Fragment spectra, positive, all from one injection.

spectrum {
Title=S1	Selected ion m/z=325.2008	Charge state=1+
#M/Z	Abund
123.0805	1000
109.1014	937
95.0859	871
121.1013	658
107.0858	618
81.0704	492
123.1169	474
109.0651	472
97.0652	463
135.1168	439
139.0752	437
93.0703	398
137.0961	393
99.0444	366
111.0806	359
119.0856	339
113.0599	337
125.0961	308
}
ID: Ion formula probably C18H29O5+. May be an in-source fragment. (p = 0.76). It comes off at 572 s.

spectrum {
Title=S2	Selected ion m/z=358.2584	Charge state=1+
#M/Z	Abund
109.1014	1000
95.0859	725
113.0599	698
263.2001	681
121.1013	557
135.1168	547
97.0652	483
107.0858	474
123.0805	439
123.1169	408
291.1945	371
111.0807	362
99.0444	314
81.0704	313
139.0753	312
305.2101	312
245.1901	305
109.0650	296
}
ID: Composition C19H36NO5+; not identified further. (p = 1.00). It comes off at 573 s.

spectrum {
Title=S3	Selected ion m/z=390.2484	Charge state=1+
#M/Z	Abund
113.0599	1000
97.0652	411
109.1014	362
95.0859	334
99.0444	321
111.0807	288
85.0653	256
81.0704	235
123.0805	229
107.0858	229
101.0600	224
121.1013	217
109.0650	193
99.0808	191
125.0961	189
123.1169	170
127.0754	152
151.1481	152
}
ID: Likely formula C19H32O7 ([M+NH4]+, ion C19H36NO7+). (p = 0.90). It comes off at 574 s.

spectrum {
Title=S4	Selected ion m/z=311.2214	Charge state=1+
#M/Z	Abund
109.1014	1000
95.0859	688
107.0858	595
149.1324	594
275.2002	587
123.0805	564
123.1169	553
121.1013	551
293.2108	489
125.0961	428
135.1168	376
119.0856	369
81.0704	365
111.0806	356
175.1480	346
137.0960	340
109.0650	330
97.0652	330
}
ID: Composition C18H31O4+; not identified further. (p = 1.00). It comes off at 574 s.

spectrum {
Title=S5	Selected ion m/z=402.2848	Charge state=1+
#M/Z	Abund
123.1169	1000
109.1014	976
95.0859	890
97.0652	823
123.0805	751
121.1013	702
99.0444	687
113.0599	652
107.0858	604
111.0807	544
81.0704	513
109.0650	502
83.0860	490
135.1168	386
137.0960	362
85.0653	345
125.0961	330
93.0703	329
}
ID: Likely formula C21H36O6 ([M+NH4]+, ion C21H40NO6+). (p = 0.98). It comes off at 575 s.

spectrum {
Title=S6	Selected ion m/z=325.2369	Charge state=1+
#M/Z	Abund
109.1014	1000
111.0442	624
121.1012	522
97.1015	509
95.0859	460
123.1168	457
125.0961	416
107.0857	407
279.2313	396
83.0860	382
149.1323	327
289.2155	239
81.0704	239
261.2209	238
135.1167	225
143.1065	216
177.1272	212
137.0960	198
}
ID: Composition C19H33O4+; not identified further. (p = 0.97). It comes off at 576 s.

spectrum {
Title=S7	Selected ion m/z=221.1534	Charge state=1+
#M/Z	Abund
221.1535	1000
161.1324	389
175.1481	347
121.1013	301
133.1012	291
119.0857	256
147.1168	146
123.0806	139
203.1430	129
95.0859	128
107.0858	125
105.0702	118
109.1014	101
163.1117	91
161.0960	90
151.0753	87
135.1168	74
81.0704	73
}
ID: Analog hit: 5-hydroxyculmorin | CC1(C)C(O)CCC2(C)C3C(O)CC2(C)C(O)C31 | [M+H-2H2O]+ | delta +1.9793 | +O -CH2. Ion formula C14H21O2+. The link is tentative. It comes off at 577 s.

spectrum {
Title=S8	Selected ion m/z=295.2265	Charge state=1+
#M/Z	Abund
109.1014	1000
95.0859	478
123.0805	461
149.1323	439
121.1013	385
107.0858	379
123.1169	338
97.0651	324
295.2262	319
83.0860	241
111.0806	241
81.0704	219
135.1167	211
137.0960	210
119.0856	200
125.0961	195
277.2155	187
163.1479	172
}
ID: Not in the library, but it fragments like FA 18:4 offset by +18.0106 = +H2O. Ion formula C18H31O3+. The link is tentative. It comes off at 577 s.

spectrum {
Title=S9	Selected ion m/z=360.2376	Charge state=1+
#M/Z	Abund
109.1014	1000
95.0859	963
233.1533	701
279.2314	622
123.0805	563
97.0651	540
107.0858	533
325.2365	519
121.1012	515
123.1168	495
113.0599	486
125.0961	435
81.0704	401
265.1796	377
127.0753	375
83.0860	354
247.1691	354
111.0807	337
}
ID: Likely formula C18H30O6 ([M+NH4]+, ion C18H34NO6+). (p = 0.98). It comes off at 578 s.

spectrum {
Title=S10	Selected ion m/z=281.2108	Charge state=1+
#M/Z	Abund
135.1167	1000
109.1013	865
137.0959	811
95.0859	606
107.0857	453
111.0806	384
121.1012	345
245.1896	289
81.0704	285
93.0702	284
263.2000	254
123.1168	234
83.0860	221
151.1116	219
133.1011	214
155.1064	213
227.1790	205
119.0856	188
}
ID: Composition C17H29O3+; not identified further. (p = 1.00). It comes off at 578 s.

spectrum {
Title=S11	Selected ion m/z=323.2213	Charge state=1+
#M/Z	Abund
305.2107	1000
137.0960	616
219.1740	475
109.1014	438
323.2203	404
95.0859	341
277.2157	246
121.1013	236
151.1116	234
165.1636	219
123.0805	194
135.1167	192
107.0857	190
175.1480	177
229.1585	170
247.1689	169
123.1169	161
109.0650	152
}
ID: Composition C19H31O4+; not identified further. (p = 0.99). It comes off at 580 s.

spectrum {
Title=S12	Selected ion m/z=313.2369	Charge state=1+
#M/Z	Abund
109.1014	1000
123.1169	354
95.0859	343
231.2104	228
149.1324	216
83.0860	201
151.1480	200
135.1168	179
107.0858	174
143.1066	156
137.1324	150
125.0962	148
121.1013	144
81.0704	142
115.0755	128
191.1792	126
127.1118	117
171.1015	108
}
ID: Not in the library, but it fragments like Nephrosteranic acid (CCCCCCCCCCCC1OC(=O)C(C)C1C(=O)O) offset by +14.0157 = +CH2. That gives C18H32O4 ([M+H]+). The scaffold is a hypothesis. It comes off at 580 s.

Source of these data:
Source given for the study: environmental samples
MS platform: Q Exactive
Sample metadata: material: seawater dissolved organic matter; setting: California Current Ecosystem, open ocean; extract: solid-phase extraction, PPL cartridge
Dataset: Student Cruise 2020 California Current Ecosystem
